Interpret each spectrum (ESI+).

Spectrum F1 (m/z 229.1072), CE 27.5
167.070:999 (C9H11O3+ loss of C2H6O2), 123.044:56 (C7H7O2+), 149.060:26, 91.055:25, 118.086:23, 124.052:23, 181.086:23, 193.086:22
Result: Ion C11H17O5+, likely [M+H]+ of C11H16O5; structure open. Likely class: Phenols.
Possible structures for C11H16O5 [M+H]+ (probability): 3-(4-hydroxy-3,5-dimethoxyphenyl)propane-1,2-diol, COc1cc(CC(O)CO)cc(OC)c1O 0.49; other 0.51

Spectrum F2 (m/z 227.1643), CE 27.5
95.050:999 (C6H7O+), 227.164:657 (precursor), 99.045:489 (C5H7O2+), 133.101:386 (C10H13+ loss of C3H10O3), 71.050:334 (C4H7O+), 93.071:307 (C7H9+), 107.086:283 (C8H11+), 209.153:275, 153.091:266 (C9H13O2+ loss of C4H10O), 121.102:238 (C9H13+), 81.071:206 (C6H9+), 95.086:205 (C7H11+), 167.071:189, 100.113:188, 97.065:186 (C6H9O+), 123.117:177 (C9H15+), 191.143:177 (C13H19O+ loss of 2 H2O), 173.133:169 (C13H17+ loss of 3 H2O), 109.065:161 (C7H9O+), 55.055:157 (C4H7+), 149.133:146 (C11H17+ loss of C2H6O3), 105.070:130 (C8H9+)
Result: Ion C13H23O3+, likely [M+H]+ of C13H22O3; structure open.

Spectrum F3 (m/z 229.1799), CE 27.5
109.102:999 (C8H13+), 211.169:867 (C13H23O2+ loss of H2O), 83.050:650 (C5H7O+), 55.055:615 (C4H7+), 169.123:538 (C10H17O2+ loss of C3H8O), 123.117:467 (C9H15+), 67.055:430 (C5H7+), 83.086:410 (C6H11+), 167.143:406 (C11H19O+ loss of C2H6O2), 127.112:338 (C8H15O+), 107.086:337 (C8H11+), 85.065:323 (C5H9O+), 135.117:321 (C10H15+ loss of C3H10O3), 69.071:280 (C5H9+), 81.071:275 (C6H9+), 229.179:273 (precursor), 193.159:244 (C13H21O+ loss of 2 H2O), 93.071:226 (C7H9+), 95.086:219 (C7H11+), 149.132:177 (C11H17+ loss of C2H8O3), 99.081:174 (C6H11O+), 185.153:172 (C11H21O2+ loss of C2H4O)
Result: Ion C13H25O3+, likely [M+H]+ of C13H24O3; structure open.

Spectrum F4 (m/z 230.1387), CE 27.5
230.139:999 (precursor), 154.086:467 (C8H12NO2+ loss of C3H8O2), 140.071:325 (C7H10NO2+ loss of C4H10O2), 122.060:258 (C7H8NO+), 194.118:247 (C11H16NO2+ loss of 2 H2O), 212.128:202 (C11H18NO3+ loss of H2O), 94.066:123 (C6H8N+), 110.060:121 (C6H8NO+), 166.123:96 (C10H16NO+ loss of CH2O2 + H2O), 138.091:95 (C8H12NO+ loss of C3H8O3), 176.107:87 (C11H14NO+ loss of 3 H2O), 136.076:82 (C8H10NO+ loss of C3H10O3), 124.076:80 (C7H10NO+), 148.112:71 (C10H14N+ loss of CH6O4), 149.096:58 (C10H13O+ loss of CH7NO3), 134.096:54 (C9H12N+ loss of C2H8O4), 67.055:52 (C5H7+), 70.066:48 (C4H8N+), 108.081:48 (C7H10N+), 91.055:46 (C7H7+), 82.066:45 (C5H8N+), 81.071:39 (C6H9+)
Result: Composition C11H20NO4+; not identified further.

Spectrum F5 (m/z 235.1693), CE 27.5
235.169:999 (precursor), 57.071:291 (C4H9+), 93.070:252 (C7H9+), 179.107:228 (C11H15O2+ loss of C4H8), 81.071:174 (C6H9+), 95.086:171 (C7H11+), 189.164:156 (C14H21+ loss of CH2O2), 79.055:148 (C6H7+), 107.086:141 (C8H11+), 105.070:135 (C8H9+), 91.055:126 (C7H7+), 133.101:125 (C10H13+), 119.086:112 (C9H11+), 97.065:111 (C6H9O+), 121.101:109 (C9H13+), 67.055:100 (C5H7+), 109.101:86 (C8H13+), 135.117:82 (C10H15+), 217.159:81 (C15H21O+ loss of H2O), 69.071:79 (C5H9+), 147.117:69 (C11H15+ loss of C4H8O2), 175.149:63 (C13H19+ loss of C2H4O2)
Result: Ion C15H23O2+, likely [M+H]+ of C15H22O2; structure open.
Possible structures for C15H22O2 [M+H]+ (probability): 3,5-Ditert-butyl-4-hydroxybenzaldehyde, CC(C)(C)c1cc(C=O)cc(C(C)(C)C)c1O 0.21; 3,5-Di-tert-butylsalicylaldehyde, CC(C)(C)c1cc(C=O)c(O)c(C(C)(C)C)c1 0.13; 3,5-Di-tert-butylbenzoic acid, CC(C)(C)c1cc(C(=O)O)cc(C(C)(C)C)c1 0.04; other 0.62

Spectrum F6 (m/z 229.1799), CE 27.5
99.081:999 (C6H11O+), 109.102:499 (C8H13+), 211.169:303 (C13H23O2+ loss of H2O), 95.086:261 (C7H11+), 155.107:226 (C9H15O2+ loss of C4H10O), 137.096:151, 67.055:139 (C5H7+), 95.050:138 (C6H7O+), 135.117:127 (C10H15+ loss of C3H10O3), 193.159:123 (C13H21O+ loss of 2 H2O), 99.045:112 (C5H7O2+), 81.071:98 (C6H9+), 71.050:89 (C4H7O+), 93.071:89 (C7H9+), 55.055:88 (C4H7+), 107.086:81 (C8H11+), 83.086:76 (C6H11+), 119.086:70 (C9H11+), 175.149:70 (C13H19+ loss of 3 H2O), 167.071:67, 201.066:58, 229.180:51 (precursor)
Result: Ion C13H25O3+, likely [M+H]+ of C13H24O3; structure open.

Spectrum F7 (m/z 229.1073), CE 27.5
167.070:999 (C9H11O3+ loss of C2H6O2), 123.044:55 (C7H7O2+), 181.086:25, 193.086:25, 124.052:24, 91.055:22, 152.047:22, 121.065:21, 78.047:20, 93.070:20, 149.060:20
Result: Ion C11H17O5+, likely [M+H]+ of C11H16O5; structure open. Likely class: Phenols.
Possible structures for C11H16O5 [M+H]+ (probability): 3-(4-hydroxy-3,5-dimethoxyphenyl)propane-1,2-diol, COc1cc(CC(O)CO)cc(OC)c1O 0.49; other 0.51

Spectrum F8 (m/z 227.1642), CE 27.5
95.050:999 (C6H7O+), 227.164:611 (precursor), 133.101:420 (C10H13+ loss of C3H10O3), 99.045:400 (C5H7O2+), 153.091:292 (C9H13O2+ loss of C4H10O), 71.050:253 (C4H7O+), 209.153:232 (C13H21O2+ loss of H2O), 173.133:225 (C13H17+ loss of 3 H2O), 121.101:219 (C9H13+), 181.086:203, 99.081:194 (C6H11O+), 107.086:187 (C8H11+), 97.065:185 (C6H9O+), 109.065:174 (C7H9O+), 81.071:162 (C6H9+), 191.143:160 (C13H19O+ loss of 2 H2O), 93.070:159 (C7H9+), 95.086:154 (C7H11+), 105.070:140 (C8H9+), 171.102:120 (C9H15O3+ loss of C4H8), 109.101:117 (C8H13+), 127.076:109 (C7H11O2+)
Result: Ion C13H23O3+, likely [M+H]+ of C13H22O3; structure open.

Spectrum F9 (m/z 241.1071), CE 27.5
153.018:999 (C7H5O4+ loss of C5H12O), 127.039:331 (C6H7O3+), 69.071:233 (C5H9+), 223.096:215 (C12H15O4+ loss of H2O), 115.076:122 (C6H11O2+), 81.071:95 (C6H9+), 139.039:91 (C7H7O3+), 210.137:82, 55.055:80 (C4H7+), 79.055:73 (C6H7+), 70.066:70, 97.065:67 (C6H9O+), 163.039:62 (C9H7O3+ loss of C3H10O2), 171.029:60 (C7H7O5+ loss of C5H10), 154.063:57, 188.141:56, 114.103:51, 181.050:51 (C9H9O4+ loss of C3H8O), 195.066:51 (C10H11O4+ loss of C2H6O), 107.050:50 (C7H7O+), 73.065:49 (C4H9O+), 93.070:49 (C7H9+)
Result: Ion C12H17O5+, likely [M+H]+ of C12H16O5; structure open.

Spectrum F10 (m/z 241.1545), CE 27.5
241.155:999 (precursor), 58.066:142 (C3H8N+), 84.081:84 (C5H10N+), 196.097:56 (C10H14NO3+ loss of C2H7N), 128.107:36 (C7H14NO+), 70.066:35 (C4H8N+), 152.071:30 (C8H10NO2+ loss of C4H11NO), 134.060:17, 85.029:16 (C4H5O2+), 97.029:13 (C5H5O2+), 98.097:12 (C6H12N+), 189.039:12, 116.071:11 (C5H10NO2+), 96.045:10 (C5H6NO+), 138.091:10 (C8H12NO+), 144.102:10 (C7H14NO2+ loss of C5H7NO), 168.102:9 (C9H14NO2+ loss of C3H7NO), 61.029:8 (C2H5O2+), 69.034:8 (C4H5O+), 85.065:8 (C5H9O+), 93.037:8, 134.997:8
Result: Composition C12H21N2O3+; not identified further. Likely class: Carboxylic acids and derivatives.
Possible structures (probability): N,N-dimethyl-prolyl-proline, C[N+]1(C)CCCC1C(=O)N1CCCC1C(=O)O as [M]+ 0.30; CN(C)CCC=CC(=O)N1CCCC1C(=O)O as [M+H]+ (in silico) 0.03; other 0.67

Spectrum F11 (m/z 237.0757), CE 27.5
191.070:999 (C11H11O3+ loss of CH2O2), 219.065:648 (C12H11O4+ loss of H2O), 111.008:383 (C5H3O3+), 153.018:131 (C7H5O4+ loss of C5H8O), 81.071:114 (C6H9+), 107.050:91 (C7H7O+), 163.039:82 (C9H7O3+ loss of C3H6O2), 68.998:79 (C3HO2+), 111.044:78 (C6H7O2+), 149.060:64 (C9H9O2+ loss of C3H4O3), 127.039:63 (C6H7O3+), 237.076:60 (precursor), 163.075:56 (C10H11O2+ loss of C2H2O3), 67.055:53 (C5H7+), 83.050:45 (C5H7O+), 147.044:36, 151.076:31, 105.070:27, 139.039:27, 219.101:26, 79.055:25, 93.070:23
Result: Ion C12H13O5+, likely [M+H]+ of C12H12O5; structure open.

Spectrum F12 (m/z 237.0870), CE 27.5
146.060:999 (C9H8NO+ loss of C2H5NO3), 72.082:94, 237.088:76 (precursor), 74.024:59 (C2H4NO2+), 172.952:40, 190.963:30, 219.078:27, 128.050:25, 98.976:20
Result: Composition C11H13N2O4+; not identified further.
Possible structures for C11H12N2O4 [M+H]+ (probability): 3-(3-hydroxy-2-oxo-2,3-dihydro-1H-indol-3-yl)-alanine, NC(CC1(O)C(=O)Nc2ccccc21)C(=O)O 0.34; O=C(O)C(Cc1c[nH]c2ccc(O)cc12)NO 0.06; Formylkynurenine, NC(CC(=O)c1ccccc1NC=O)C(=O)O 0.04; other 0.56

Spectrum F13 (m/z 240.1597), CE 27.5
222.149:999 (C13H20NO2+ loss of H2O), 124.076:522 (C7H10NO+), 70.066:181 (C4H8N+), 96.081:147 (C6H10N+), 71.050:142 (C4H7O+), 69.071:119 (C5H9+), 153.079:82, 55.019:75 (C3H3O+), 140.071:75 (C7H10NO2+), 81.071:73 (C6H9+), 98.097:73 (C6H12N+), 194.154:69 (C12H20NO+ loss of CH2O2), 98.976:68, 122.060:67 (C7H8NO+), 204.139:65 (C13H18NO+ loss of 2 H2O), 240.159:61 (precursor), 79.055:55 (C6H7+), 116.986:53, 100.113:52 (C6H14N+), 150.128:49 (C10H16N+ loss of C3H6O3), 55.055:44 (C4H7+), 67.055:43 (C5H7+)
Result: Ion C13H22NO3+, likely [M+H]+ of C13H21NO3; structure open.

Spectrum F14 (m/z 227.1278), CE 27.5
111.044:999 (C6H7O2+), 83.050:753 (C5H7O+), 181.122:675 (C11H17O2+ loss of CH2O2), 153.127:655 (C10H17O+ loss of C2H2O3), 163.112:577 (C11H15O+ loss of CH2O2 + H2O), 191.107:440 (C12H15O2+ loss of 2 H2O), 67.055:389 (C5H7+), 227.127:375 (precursor), 111.081:367 (C7H11O+), 93.070:338 (C7H9+), 135.117:313 (C10H15+ loss of C2H4O4), 55.019:286 (C3H3O+), 81.071:277 (C6H9+), 167.070:264 (C9H11O3+ loss of C3H8O), 79.055:232 (C6H7+), 107.086:221 (C8H11+), 109.102:211 (C8H13+), 121.101:191 (C9H13+), 145.101:190 (C11H13+ loss of CH6O4), 97.065:188 (C6H9O+), 209.117:176 (C12H17O3+ loss of H2O), 55.055:165 (C4H7+)
Result: Ion C12H19O4+, likely [M+H]+ of C12H18O4; structure open.

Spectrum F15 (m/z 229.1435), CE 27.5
67.055:999 (C5H7+), 109.102:868 (C8H13+), 229.143:373 (precursor), 173.118:338 (C9H17O3+ loss of C3H4O), 57.034:205 (C3H5O+), 81.071:146 (C6H9+), 119.086:91 (C9H11+), 55.055:81 (C4H7+), 118.087:71, 83.086:65 (C6H11+), 95.086:65 (C7H11+), 91.055:63 (C7H7+), 59.050:53 (C3H7O+), 155.106:52 (C9H15O2+ loss of C3H6O2), 111.081:35, 137.096:35, 85.065:32, 71.050:31, 93.070:31, 112.087:27, 79.055:20
Result: Ion C12H21O4+, likely [M+H]+ of C12H20O4; structure open.

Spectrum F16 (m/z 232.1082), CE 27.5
232.108:999 (precursor), 174.079:392 (C10H10N2O+•), 146.060:373 (C9H8NO+ loss of C3H6N2O), 214.097:346 (C12H12N3O+ loss of H2O), 187.087:277 (C11H11N2O+ loss of CH3NO), 173.071:246 (C10H9N2O+ loss of C2H5NO), 215.082:190 (C12H11N2O2+ loss of NH3), 171.055:163 (C10H7N2O+ loss of C2H7NO), 146.084:142 (C9H10N2+•), 118.065:132 (C8H8N+), 145.076:131 (C9H9N2+ loss of C3H5NO2), 191.082:131 (C10H11N2O2+ loss of C2H3N), 132.045:124 (C8H6NO+), 159.092:112 (C10H11N2+ loss of C2H3NO2), 126.055:108 (C6H8NO2+), 147.068:108 (C9H9NO+•), 83.061:103 (C4H7N2+), 116.050:91 (C8H6N+), 160.075:91 (C10H10NO+ loss of C2H4N2O), 186.103:90 (C11H12N3+ loss of CH2O2), 169.076:89 (C11H9N2+ loss of CH5NO2), 192.090:80 (C10H12N2O2+•)
Result: Composition C12H14N3O2+; not identified further.

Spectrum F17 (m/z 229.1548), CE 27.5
229.155:999 (precursor), 70.066:346 (C4H8N+), 142.086:270 (C7H12NO2+ loss of C4H9NO), 60.082:68 (C3H10N+), 58.066:48 (C3H8N+), 114.055:35 (C5H8NO2+), 124.076:28 (C7H10NO+), 98.097:24 (C6H12N+), 114.092:19 (C6H12NO+), 167.071:19, 126.092:18 (C7H12NO+), 72.082:16 (C4H10N+), 116.071:15 (C5H10NO2+), 59.074:13, 144.036:13, 170.081:12, 96.081:11, 114.067:9, 126.128:9, 61.029:8, 85.029:8, 97.029:8
Result: Composition C11H21N2O3+; not identified further. Likely class: Carboxylic acids and derivatives.
Possible structures for C11H20N2O3 [M]+ (probability): Tmap, CC(C(=O)N1CCCC1C(=O)[O-])[N+](C)(C)C 0.30; other 0.70

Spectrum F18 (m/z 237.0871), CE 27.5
146.060:999 (C9H8NO+ loss of C2H5NO3), 191.082:156 (C10H11N2O2+ loss of CH2O2), 174.055:150 (C10H8NO2+ loss of CH5NO2), 237.088:128 (precursor), 148.039:118 (C8H6NO2+ loss of C3H7NO2), 136.076:79 (C8H10NO+), 130.065:78 (C9H8N+), 118.065:69 (C8H8N+), 203.082:69, 157.076:68 (C10H9N2+ loss of CH4O4), 192.066:54 (C10H10NO3+ loss of CH3NO), 220.061:54 (C11H10NO4+ loss of NH3), 94.066:41 (C6H8N+), 74.024:38, 164.071:34, 176.970:33, 95.086:32, 173.072:32, 120.045:31, 128.050:31, 81.071:28, 202.050:27
Result: Ion C11H13N2O4+, likely [M+H]+ of C11H12N2O4; structure open.
Possible structures for C11H12N2O4 [M+H]+ (probability): O=C(O)C1CC2(OO)c3ccccc3NC2N1 0.21; NC(CC12OOC1Nc1ccccc12)C(=O)O 0.11; Formylkynurenine, NC(CC(=O)c1ccccc1NC=O)C(=O)O 0.08; O=C(O)C1CC2c3ccccc3N(O)C2(O)N1 0.07; 2-amino-3-[(3S)-3-hydroperoxyindol-3-yl]propanoic acid, NC(CC1(OO)C=Nc2ccccc21)C(=O)O 0.06; other 0.47

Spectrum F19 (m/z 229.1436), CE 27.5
109.102:999 (C8H13+), 67.055:899 (C5H7+), 229.143:381 (precursor), 173.118:274 (C9H17O3+ loss of C3H4O), 81.071:234 (C6H9+), 211.169:218, 55.055:209 (C4H7+), 83.050:173 (C5H7O+), 83.086:159 (C6H11+), 95.086:159 (C7H11+), 57.034:152 (C3H5O+), 169.123:148 (C10H17O2+ loss of C2H4O2), 69.071:124 (C5H9+), 107.086:121 (C8H11+), 85.065:120 (C5H9O+), 123.117:119 (C9H15+), 93.071:101 (C7H9+), 135.117:98 (C10H15+ loss of C2H6O4), 167.143:92 (C11H19O+ loss of CH2O3), 119.086:88 (C9H11+), 71.050:68 (C4H7O+), 91.055:65 (C7H7+)
Result: Ion C12H21O4+, likely [M+H]+ of C12H20O4; structure open.

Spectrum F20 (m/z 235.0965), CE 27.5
175.075:999 (C11H11O2+ loss of C2H4O2), 235.096:159 (precursor), 160.052:40, 129.070:39, 157.065:38, 189.091:29, 115.054:28, 147.081:24, 191.070:21, 57.071:20
Result: Composition C13H15O4+; not identified further.

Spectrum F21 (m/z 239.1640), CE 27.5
221.154:999 (C14H21O2+ loss of H2O), 95.050:912 (C6H7O+), 81.071:774 (C6H9+), 179.143:771 (C12H19O+ loss of C2H4O2), 97.065:620 (C6H9O+), 67.055:616 (C5H7+), 105.070:598 (C8H9+), 93.070:597 (C7H9+), 91.055:592 (C7H7+), 107.050:588 (C7H7O+), 95.086:574 (C7H11+), 79.055:468 (C6H7+), 71.050:394 (C4H7O+), 119.086:366 (C9H11+), 133.065:326, 69.071:312 (C5H9+), 107.086:304 (C8H11+), 143.086:282 (C11H11+ loss of C3H12O3), 111.044:259 (C6H7O2+), 185.133:252 (C14H17+ loss of 3 H2O), 117.070:247 (C9H9+), 203.143:247 (C14H19O+ loss of 2 H2O)
Result: Composition C14H23O3+; not identified further.

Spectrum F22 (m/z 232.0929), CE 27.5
70.041:999, 222.091:81, 85.029:45 (C4H5O2+), 98.976:21, 116.986:21
Result: Ion C8H14N3O5+, likely [M+H]+ of C8H13N3O5; structure open.
Possible structures for C8H13N3O5 [M+H]+ (probability): 2-(hydroxymethyl)-6-(triazol-1-yl)oxane-3,4,5-triol, OCC1OC(n2ccnn2)C(O)C(O)C1O 0.13; OCC1OC(n2cncn2)C(O)C(O)C1O (in silico) 0.11; other 0.76

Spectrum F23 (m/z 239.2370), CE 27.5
57.071:999 (C4H9+), 71.086:661 (C5H11+), 95.086:630 (C7H11+), 81.071:427 (C6H9+), 67.055:402 (C5H7+), 85.102:334 (C6H13+), 109.102:225 (C8H13+), 83.086:223 (C6H11+), 69.071:213 (C5H9+), 55.055:184 (C4H7+), 97.102:112 (C7H13+), 123.117:92 (C9H15+), 79.055:38, 72.045:30, 85.066:28, 93.071:25, 137.133:21, 239.238:21 (precursor)
Result: Composition C16H31O+; not identified further. Likely class: Fatty Acyls.

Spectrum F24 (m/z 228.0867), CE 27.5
178.050:999 (C9H8NO3+ loss of CH6O2), 150.055:711 (C8H8NO2+ loss of C2H6O3), 122.060:570 (C7H8NO+), 228.086:493 (precursor), 137.023:436 (C7H5O3+ loss of C3H9NO2), 210.076:435 (C10H12NO4+ loss of H2O), 168.065:388 (C8H10NO3+ loss of C2H4O2), 169.050:388 (C8H9O4+ loss of C2H5NO), 126.055:365 (C6H8NO2+), 196.061:338 (C9H10NO4+ loss of CH4O), 107.050:314 (C7H7O+), 110.037:208 (C6H6O2+•), 109.029:188 (C6H5O2+), 134.105:185, 79.055:179 (C6H7+), 211.061:169 (C10H11O5+ loss of NH3), 67.055:161 (C5H7+), 151.039:158 (C8H7O3+ loss of C2H7NO2), 140.070:157 (C7H10NO2+ loss of C3H4O3), 108.053:152, 94.066:146 (C6H8N+), 84.045:142 (C4H6NO+)
Result: Composition C10H14NO5+; not identified further.

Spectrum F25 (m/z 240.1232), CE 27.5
181.050:999 (C9H9O4+ loss of C3H9N), 137.023:425 (C7H5O3+), 240.123:157 (precursor)
Result: Ion C12H18NO4+, likely [M]+ of C12H18NO4; structure open.
Possible structures for C12H18NO4 [M]+ (probability): 2-(3,4-dihydroxybenzoyl)oxyethyl-trimethylazanium, C[N+](C)(C)CCOC(=O)c1ccc(O)c(O)c1 0.09; 2-(3,5-dihydroxybenzoyl)oxyethyl-trimethylazanium, C[N+](C)(C)CCOC(=O)c1cc(O)cc(O)c1 0.05; other 0.86

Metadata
Study organism: Macadamia ternifolia
MS platform: Q Exactive
Study: Reference metabolome of Macadamia ternifolia, several tissues, redundant spectra removed
